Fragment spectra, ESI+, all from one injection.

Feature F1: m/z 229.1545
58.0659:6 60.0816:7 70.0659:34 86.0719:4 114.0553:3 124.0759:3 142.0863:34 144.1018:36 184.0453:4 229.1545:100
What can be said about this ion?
Composition C11H21N2O3+; not identified further. Class: Carboxylic acids and derivatives. Confidence 1.00. Energy setting: 27.5.
Structure candidates for C11H20N2O3 [M]+, most likely first: Tmap, CC(C(=O)N1CCCC1C(=O)[O-])[N+](C)(C)C, p=0.30; other, p=0.70
Peak formulas, by exact mass: m/z 229.1545 C11H21N2O3+ precursor; m/z 144.1018 C7H14NO2+ (C4H7NO lost); m/z 142.0863 C7H12NO2+ (C4H9NO lost); m/z 124.0759 C7H10NO+; m/z 114.0553 C5H8NO2+; m/z 70.0659 C4H8N+; m/z 60.0816 C3H10N+; m/z 58.0659 C3H8N+

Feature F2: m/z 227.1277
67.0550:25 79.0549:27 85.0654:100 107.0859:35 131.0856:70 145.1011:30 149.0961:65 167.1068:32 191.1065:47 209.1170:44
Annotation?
Tentative: 12-hydroxyjasmonic acid (C12H18O4, [M+H]+), C(=CCC1C(=O)CCC1CC(=O)O)CCO, or a close isomer. Belongs to Fatty Acyls. Energy setting: 27.5.
Peak formulas, by exact mass: m/z 209.1170 C12H17O3+ (H2O lost); m/z 191.1065 C12H15O2+ (2 H2O lost); m/z 167.1068 C10H15O2+ (C2H4O2 lost); m/z 149.0961 C10H13O+ (C2H6O3 lost); m/z 145.1011 C11H13+ (CH6O4 lost); m/z 131.0856 C10H11+ (C2H8O4 lost); m/z 107.0859 C8H11+; m/z 85.0654 C5H9O+; m/z 79.0549 C6H7+

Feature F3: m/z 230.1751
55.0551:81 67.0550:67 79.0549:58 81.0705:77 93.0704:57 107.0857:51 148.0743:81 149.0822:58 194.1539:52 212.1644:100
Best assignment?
Ion C12H24NO3+, likely [M+H]+ of C12H23NO3; structure open. Confidence 0.91. Energy setting: 27.5.
Peak formulas, by exact mass: m/z 212.1644 C12H22NO2+ (H2O lost); m/z 194.1539 C12H20NO+ (2 H2O lost); m/z 107.0857 C8H11+; m/z 93.0704 C7H9+; m/z 81.0705 C6H9+; m/z 79.0549 C6H7+; m/z 67.0550 C5H7+; m/z 55.0551 C4H7+

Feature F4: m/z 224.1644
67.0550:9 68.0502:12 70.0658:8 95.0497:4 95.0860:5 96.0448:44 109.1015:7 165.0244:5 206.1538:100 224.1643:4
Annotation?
Ion C13H22NO2+, likely [M+H]+ of C13H21NO2; structure open. Confidence 0.94. Energy setting: 27.5.
Peak formulas, by exact mass: m/z 224.1643 C13H22NO2+ precursor; m/z 206.1538 C13H20NO+ (H2O lost); m/z 109.1015 C8H13+; m/z 96.0448 C5H6NO+; m/z 95.0860 C7H11+; m/z 70.0658 C4H8N+; m/z 68.0502 C4H6N+; m/z 67.0550 C5H7+

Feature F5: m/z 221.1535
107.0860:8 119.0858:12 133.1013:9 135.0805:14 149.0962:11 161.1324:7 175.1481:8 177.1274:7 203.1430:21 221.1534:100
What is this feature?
Composition C14H21O2+; not identified further. Confidence 1.00. Energy setting: 27.5.
Peak formulas, by exact mass: m/z 221.1534 C14H21O2+ precursor; m/z 203.1430 C14H19O+ (H2O lost); m/z 177.1274 C12H17O+ (C2H4O lost); m/z 175.1481 C13H19+ (CH2O2 lost); m/z 161.1324 C12H17+ (C2H4O2 lost); m/z 149.0962 C10H13O+ (C4H8O lost); m/z 135.0805 C9H11O+ (C5H10O lost); m/z 133.1013 C10H13+ (C4H8O2 lost); m/z 119.0858 C9H11+; m/z 107.0860 C8H11+

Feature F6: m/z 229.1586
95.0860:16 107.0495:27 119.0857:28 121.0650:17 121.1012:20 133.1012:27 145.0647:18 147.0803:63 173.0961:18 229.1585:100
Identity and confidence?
Composition C16H21O+; not identified further. Confidence 1.00. Energy setting: 27.5.
Peak formulas, by exact mass: m/z 229.1585 C16H21O+ precursor; m/z 173.0961 C12H13O+ (C4H8 lost); m/z 147.0803 C10H11O+ (C6H10 lost); m/z 145.0647 C10H9O+ (C6H12 lost); m/z 133.1012 C10H13+ (C6H8O lost); m/z 121.1012 C9H13+; m/z 121.0650 C8H9O+; m/z 119.0857 C9H11+; m/z 107.0495 C7H7O+; m/z 95.0860 C7H11+

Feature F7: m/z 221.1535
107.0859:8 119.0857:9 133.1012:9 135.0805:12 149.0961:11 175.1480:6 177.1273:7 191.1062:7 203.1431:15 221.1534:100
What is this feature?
Composition C14H21O2+; not identified further. Confidence 1.00. Energy setting: 27.5.
Peak formulas, by exact mass: m/z 221.1534 C14H21O2+ precursor; m/z 203.1431 C14H19O+ (H2O lost); m/z 191.1062 C12H15O2+ (C2H6 lost); m/z 177.1273 C12H17O+ (C2H4O lost); m/z 175.1480 C13H19+ (CH2O2 lost); m/z 149.0961 C10H13O+ (C4H8O lost); m/z 135.0805 C9H11O+ (C5H10O lost); m/z 133.1012 C10H13+ (C4H8O2 lost); m/z 119.0857 C9H11+; m/z 107.0859 C8H11+

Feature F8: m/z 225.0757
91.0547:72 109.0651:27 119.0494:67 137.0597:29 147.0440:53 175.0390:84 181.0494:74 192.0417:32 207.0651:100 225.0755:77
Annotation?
C11H12O5, [M+H]+: Sinapic acid or an isomer (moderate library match). c1(O)c(OC)cc(C=CC(=O)O)cc1OC. Class: Cinnamic acids and derivatives. Energy setting: 27.5.
Peak formulas, by exact mass: m/z 225.0755 C11H13O5+ precursor; m/z 207.0651 C11H11O4+ (H2O lost); m/z 192.0417 C10H8O4+•; m/z 175.0390 C10H7O3+ (CH6O2 lost); m/z 147.0440 C9H7O2+ (C2H6O3 lost); m/z 119.0494 C8H7O+; m/z 91.0547 C7H7+

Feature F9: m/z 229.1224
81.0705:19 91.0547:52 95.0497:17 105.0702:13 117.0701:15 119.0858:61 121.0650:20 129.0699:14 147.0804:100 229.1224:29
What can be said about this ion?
Composition C15H17O2+; not identified further. Confidence 1.00. Energy setting: 27.5.
Peak formulas, by exact mass: m/z 229.1224 C15H17O2+ precursor; m/z 147.0804 C10H11O+ (C5H6O lost); m/z 129.0699 C10H9+; m/z 121.0650 C8H9O+; m/z 119.0858 C9H11+; m/z 117.0701 C9H9+; m/z 105.0702 C8H9+; m/z 95.0497 C6H7O+; m/z 91.0547 C7H7+; m/z 81.0705 C6H9+

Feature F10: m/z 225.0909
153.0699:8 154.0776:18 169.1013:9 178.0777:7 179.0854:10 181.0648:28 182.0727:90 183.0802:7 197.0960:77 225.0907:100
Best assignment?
Composition C15H13O2+; not identified further. Confidence 1.00. Energy setting: 27.5.
Peak formulas, by exact mass: m/z 225.0907 C15H13O2+ precursor; m/z 197.0960 C14H13O+ (CO lost); m/z 183.0802 C13H11O+ (C2H2O lost); m/z 182.0727 C13H10O+•; m/z 181.0648 C13H9O+ (C2H4O lost); m/z 179.0854 C14H11+ (CH2O2 lost); m/z 169.1013 C13H13+ (C2O2 lost); m/z 154.0776 C12H10+•; m/z 153.0699 C12H9+ (C3H4O2 lost)

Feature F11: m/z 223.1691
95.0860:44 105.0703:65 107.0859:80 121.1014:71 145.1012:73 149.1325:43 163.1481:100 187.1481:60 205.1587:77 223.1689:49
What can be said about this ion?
Composition C14H23O2+; not identified further. Confidence 1.00. Energy setting: 27.5.
Peak formulas, by exact mass: m/z 223.1689 C14H23O2+ precursor; m/z 205.1587 C14H21O+ (H2O lost); m/z 187.1481 C14H19+ (2 H2O lost); m/z 163.1481 C12H19+ (C2H4O2 lost); m/z 149.1325 C11H17+ (C3H6O2 lost); m/z 145.1012 C11H13+ (C3H10O2 lost); m/z 121.1014 C9H13+; m/z 107.0859 C8H11+; m/z 105.0703 C8H9+; m/z 95.0860 C7H11+

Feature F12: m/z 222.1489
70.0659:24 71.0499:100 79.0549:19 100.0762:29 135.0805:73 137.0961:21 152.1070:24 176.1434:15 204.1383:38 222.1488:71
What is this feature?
Composition C13H20NO2+; not identified further. Confidence 1.00. Energy setting: 27.5.
Peak formulas, by exact mass: m/z 222.1488 C13H20NO2+ precursor; m/z 204.1383 C13H18NO+ (H2O lost); m/z 176.1434 C12H18N+ (CH2O2 lost); m/z 152.1070 C9H14NO+ (C4H6O lost); m/z 137.0961 C9H13O+ (C4H7NO lost); m/z 135.0805 C9H11O+ (C4H9NO lost); m/z 100.0762 C5H10NO+; m/z 79.0549 C6H7+; m/z 71.0499 C4H7O+; m/z 70.0659 C4H8N+

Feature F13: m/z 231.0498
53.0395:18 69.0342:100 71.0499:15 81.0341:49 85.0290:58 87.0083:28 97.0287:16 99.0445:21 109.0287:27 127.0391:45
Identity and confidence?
Composition C9H11O7+; not identified further. Confidence 0.99. Energy setting: 27.5.
Structure candidates, most likely first: O=C(O)CC(=O)OCC1OC(O)C(O)C(O)C1O as [M+H-2H2O]+, p=0.44; O=C1CC(=O)OC2C(O)C(O)OC(CO1)C2O as [M+H-H2O]+, p=0.05; other, p=0.51
Peak formulas, by exact mass: m/z 127.0391 C6H7O3+; m/z 109.0287 C6H5O2+; m/z 99.0445 C5H7O2+; m/z 97.0287 C5H5O2+; m/z 87.0083 C3H3O3+; m/z 85.0290 C4H5O2+; m/z 81.0341 C5H5O+; m/z 71.0499 C4H7O+; m/z 69.0342 C4H5O+; m/z 53.0395 C4H5+

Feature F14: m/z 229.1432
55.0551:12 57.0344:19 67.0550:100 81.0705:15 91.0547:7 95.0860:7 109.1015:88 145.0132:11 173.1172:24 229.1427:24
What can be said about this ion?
Ion C12H21O4+, likely [M+H]+ of C12H20O4; structure open. Confidence 0.94. Energy setting: 27.5.
Peak formulas, by exact mass: m/z 229.1427 C12H21O4+ precursor; m/z 173.1172 C9H17O3+ (C3H4O lost); m/z 109.1015 C8H13+; m/z 95.0860 C7H11+; m/z 91.0547 C7H7+; m/z 81.0705 C6H9+; m/z 67.0550 C5H7+; m/z 57.0344 C3H5O+; m/z 55.0551 C4H7+

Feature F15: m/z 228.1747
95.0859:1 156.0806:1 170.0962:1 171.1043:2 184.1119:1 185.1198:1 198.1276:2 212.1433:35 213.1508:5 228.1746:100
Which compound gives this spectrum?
Ion C16H22N+, likely [M+H]+ of C16H21N; structure open. Confidence 0.95. Energy setting: 27.5.
Peak formulas, by exact mass: m/z 228.1746 C16H22N+ precursor; m/z 213.1508 C15H19N+•; m/z 212.1433 C15H18N+ (CH4 lost); m/z 198.1276 C14H16N+ (C2H6 lost); m/z 184.1119 C13H14N+ (C3H8 lost); m/z 156.0806 C11H10N+ (C5H12 lost)

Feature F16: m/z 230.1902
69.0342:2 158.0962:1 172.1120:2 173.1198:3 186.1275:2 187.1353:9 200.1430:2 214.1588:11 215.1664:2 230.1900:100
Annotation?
Composition C16H24N+; not identified further. Confidence 1.00. Energy setting: 27.5.
Peak formulas, by exact mass: m/z 230.1900 C16H24N+ precursor; m/z 215.1664 C15H21N+•; m/z 214.1588 C15H20N+ (CH4 lost); m/z 200.1430 C14H18N+ (C2H6 lost); m/z 187.1353 C13H17N+•; m/z 186.1275 C13H16N+ (C3H8 lost); m/z 173.1198 C12H15N+•; m/z 172.1120 C12H14N+ (C4H10 lost); m/z 158.0962 C11H12N+ (C5H12 lost)

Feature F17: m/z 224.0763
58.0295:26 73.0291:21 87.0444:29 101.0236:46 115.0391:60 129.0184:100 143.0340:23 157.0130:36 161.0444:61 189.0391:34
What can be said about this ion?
Composition C7H14NO7+; not identified further. Confidence 1.00. Energy setting: 27.5.
Peak formulas, by exact mass: m/z 189.0391 C7H9O6+ (H2O + NH3 lost); m/z 161.0444 C6H9O5+ (CH5NO2 lost); m/z 157.0130 C6H5O5+ (CH9NO2 lost); m/z 143.0340 C6H7O4+ (CH7NO3 lost); m/z 129.0184 C5H5O4+ (C2H9NO3 lost); m/z 115.0391 C5H7O3+; m/z 101.0236 C4H5O3+; m/z 87.0444 C4H7O2+; m/z 73.0291 C3H5O2+

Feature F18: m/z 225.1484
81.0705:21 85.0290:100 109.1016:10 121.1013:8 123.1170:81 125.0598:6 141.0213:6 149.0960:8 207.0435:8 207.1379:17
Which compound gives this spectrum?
Composition C13H21O3+; not identified further. Confidence 1.00. Energy setting: 27.5.
Peak formulas, by exact mass: m/z 207.1379 C13H19O2+ (H2O lost); m/z 149.0960 C10H13O+ (C3H8O2 lost); m/z 125.0598 C7H9O2+; m/z 123.1170 C9H15+; m/z 121.1013 C9H13+; m/z 109.1016 C8H13+; m/z 85.0290 C4H5O2+; m/z 81.0705 C6H9+

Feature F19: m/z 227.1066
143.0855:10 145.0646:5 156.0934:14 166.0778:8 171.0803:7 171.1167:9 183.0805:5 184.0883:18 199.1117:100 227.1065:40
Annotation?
Composition C15H15O2+; not identified further. Confidence 1.00. Energy setting: 27.5.
Peak formulas, by exact mass: m/z 227.1065 C15H15O2+ precursor; m/z 199.1117 C14H15O+ (CO lost); m/z 184.0883 C13H12O+•; m/z 183.0805 C13H11O+ (C2H4O lost); m/z 171.1167 C13H15+ (C2O2 lost); m/z 171.0803 C12H11O+ (C3H4O lost); m/z 156.0934 C12H12+•; m/z 145.0646 C10H9O+ (C5H6O lost); m/z 143.0855 C11H11+ (C4H4O2 lost)

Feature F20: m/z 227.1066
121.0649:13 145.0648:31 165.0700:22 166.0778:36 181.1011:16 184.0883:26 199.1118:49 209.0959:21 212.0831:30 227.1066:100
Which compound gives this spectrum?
Composition C15H15O2+; not identified further. Confidence 1.00. Energy setting: 27.5.
Peak formulas, by exact mass: m/z 227.1066 C15H15O2+ precursor; m/z 212.0831 C14H12O2+•; m/z 209.0959 C15H13O+ (H2O lost); m/z 199.1118 C14H15O+ (CO lost); m/z 184.0883 C13H12O+•; m/z 181.1011 C14H13+ (CH2O2 lost); m/z 166.0778 C13H10+•; m/z 165.0700 C13H9+ (C2H6O2 lost); m/z 145.0648 C10H9O+ (C5H6O lost); m/z 121.0649 C8H9O+

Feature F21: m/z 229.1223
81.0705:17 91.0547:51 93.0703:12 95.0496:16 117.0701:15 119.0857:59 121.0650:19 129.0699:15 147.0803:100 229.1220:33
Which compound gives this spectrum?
Composition C15H17O2+; not identified further. Confidence 1.00. Energy setting: 27.5.
Peak formulas, by exact mass: m/z 229.1220 C15H17O2+ precursor; m/z 147.0803 C10H11O+ (C5H6O lost); m/z 129.0699 C10H9+; m/z 121.0650 C8H9O+; m/z 119.0857 C9H11+; m/z 117.0701 C9H9+; m/z 95.0496 C6H7O+; m/z 93.0703 C7H9+; m/z 91.0547 C7H7+; m/z 81.0705 C6H9+

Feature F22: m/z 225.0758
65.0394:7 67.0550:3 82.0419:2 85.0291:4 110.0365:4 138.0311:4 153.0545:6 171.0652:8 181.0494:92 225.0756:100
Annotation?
Composition C11H13O5+; not identified further. Class: Benzene and substituted derivatives. Confidence 1.00. Energy setting: 27.5.
Peak formulas, by exact mass: m/z 225.0756 C11H13O5+ precursor; m/z 181.0494 C9H9O4+ (C2H4O lost); m/z 171.0652 C8H11O4+ (C3H2O lost); m/z 153.0545 C8H9O3+ (C3H4O2 lost); m/z 85.0291 C4H5O2+; m/z 65.0394 C5H5+

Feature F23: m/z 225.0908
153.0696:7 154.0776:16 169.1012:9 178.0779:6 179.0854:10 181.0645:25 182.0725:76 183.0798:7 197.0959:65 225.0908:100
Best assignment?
Composition C15H13O2+; not identified further. Confidence 1.00. Energy setting: 27.5.
Peak formulas, by exact mass: m/z 225.0908 C15H13O2+ precursor; m/z 197.0959 C14H13O+ (CO lost); m/z 183.0798 C13H11O+ (C2H2O lost); m/z 182.0725 C13H10O+•; m/z 181.0645 C13H9O+ (C2H4O lost); m/z 179.0854 C14H11+ (CH2O2 lost); m/z 169.1012 C13H13+ (C2O2 lost); m/z 154.0776 C12H10+•; m/z 153.0696 C12H9+ (C3H4O2 lost)

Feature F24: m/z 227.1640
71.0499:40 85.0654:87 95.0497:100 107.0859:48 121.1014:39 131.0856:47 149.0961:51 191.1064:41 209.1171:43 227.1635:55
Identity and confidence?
Composition C13H23O3+; not identified further. Confidence 1.00. Energy setting: 27.5.
Peak formulas, by exact mass: m/z 227.1635 C13H23O3+ precursor; m/z 149.0961 C10H13O+ (C3H10O2 lost); m/z 131.0856 C10H11+ (C3H12O3 lost); m/z 121.1014 C9H13+; m/z 107.0859 C8H11+; m/z 95.0497 C6H7O+; m/z 85.0654 C5H9O+; m/z 71.0499 C4H7O+

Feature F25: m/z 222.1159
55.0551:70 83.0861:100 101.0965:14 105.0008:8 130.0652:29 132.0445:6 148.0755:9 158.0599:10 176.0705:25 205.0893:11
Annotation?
Composition C9H20NO3S+; not identified further. Confidence 0.95. Energy setting: 27.5.
Peak formulas, by exact mass: m/z 205.0893 C9H17O3S+ (NH3 lost); m/z 105.0008 C3H5O2S+; m/z 101.0965 C6H13O+; m/z 83.0861 C6H11+; m/z 55.0551 C4H7+

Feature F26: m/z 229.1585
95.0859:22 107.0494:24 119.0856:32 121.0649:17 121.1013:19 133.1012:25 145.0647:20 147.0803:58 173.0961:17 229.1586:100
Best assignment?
Composition C16H21O+; not identified further. Confidence 1.00. Energy setting: 27.5.
Peak formulas, by exact mass: m/z 229.1586 C16H21O+ precursor; m/z 173.0961 C12H13O+ (C4H8 lost); m/z 147.0803 C10H11O+ (C6H10 lost); m/z 145.0647 C10H9O+ (C6H12 lost); m/z 133.1012 C10H13+ (C6H8O lost); m/z 121.1013 C9H13+; m/z 121.0649 C8H9O+; m/z 119.0856 C9H11+; m/z 107.0494 C7H7O+; m/z 95.0859 C7H11+

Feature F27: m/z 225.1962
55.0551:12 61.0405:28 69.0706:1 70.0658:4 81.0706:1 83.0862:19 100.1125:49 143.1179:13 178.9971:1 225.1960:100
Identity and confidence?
C13H24N2O, seen as [M+H]+. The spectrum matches Dicyclohexylurea, O=C(NC1CCCCC1)NC1CCCCC1 (MSI level 2). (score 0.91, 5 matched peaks). Energy setting: 27.5.
Peak formulas, by exact mass: m/z 225.1960 C13H25N2O+ precursor; m/z 143.1179 C7H15N2O+ (piece *NC(=O)NC1CCCCC1); m/z 100.1125 C6H14N+ (piece *NC1CCCCC1); m/z 83.0862 C6H11+ (piece *C1CCCCC1); m/z 55.0551 C4H7+

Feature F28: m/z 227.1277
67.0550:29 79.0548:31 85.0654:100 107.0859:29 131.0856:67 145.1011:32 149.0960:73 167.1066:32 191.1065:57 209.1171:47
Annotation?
Tentative: 12-hydroxyjasmonic acid (C12H18O4, [M+H]+), O=C(O)CC1CCC(=O)C1CC=CCCO, or a close isomer. Energy setting: 27.5.
Peak formulas, by exact mass: m/z 209.1171 C12H17O3+ (H2O lost); m/z 191.1065 C12H15O2+ (2 H2O lost); m/z 167.1066 C10H15O2+ (C2H4O2 lost); m/z 149.0960 C10H13O+ (C2H6O3 lost); m/z 145.1011 C11H13+ (CH6O4 lost); m/z 131.0856 C10H11+ (C2H8O4 lost); m/z 107.0859 C8H11+; m/z 85.0654 C5H9O+; m/z 79.0548 C6H7+

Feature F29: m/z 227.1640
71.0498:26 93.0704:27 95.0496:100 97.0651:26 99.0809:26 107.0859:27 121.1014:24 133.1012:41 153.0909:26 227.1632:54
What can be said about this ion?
Ion C13H23O3+, likely [M+H]+ of C13H22O3; structure open. Confidence 0.93. Energy setting: 27.5.
Peak formulas, by exact mass: m/z 227.1632 C13H23O3+ precursor; m/z 153.0909 C9H13O2+ (C4H10O lost); m/z 133.1012 C10H13+ (C3H10O3 lost); m/z 121.1014 C9H13+; m/z 107.0859 C8H11+; m/z 99.0809 C6H11O+; m/z 97.0651 C6H9O+; m/z 95.0496 C6H7O+; m/z 93.0704 C7H9+; m/z 71.0498 C4H7O+

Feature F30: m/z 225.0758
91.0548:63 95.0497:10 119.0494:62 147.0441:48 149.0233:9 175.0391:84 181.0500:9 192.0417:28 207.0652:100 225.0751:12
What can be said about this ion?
C11H12O5, seen as [M+H]+. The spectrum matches Sinapic acid, COc1cc(C=CC(=O)O)cc(OC)c1O (MSI level 2). Regioisomers cannot be ruled out by MS2. Energy setting: 27.5.
Peak formulas, by exact mass: m/z 225.0751 C11H13O5+ precursor; m/z 207.0652 C11H11O4+ (H2O lost); m/z 192.0417 C10H8O4+•; m/z 175.0391 C10H7O3+ (CH6O2 lost); m/z 149.0233 C8H5O3+ (C3H8O2 lost); m/z 147.0441 C9H7O2+ coumaroyl acylium; m/z 119.0494 C8H7O+; m/z 95.0497 C6H7O+; m/z 91.0548 C7H7+ benzyl/tropylium

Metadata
Organism listed for the study: Leonurus japonicus
Mass spectrometer: Q Exactive
Title: Reference metabolome of Leonurus japonicus, several tissues, redundant spectra removed
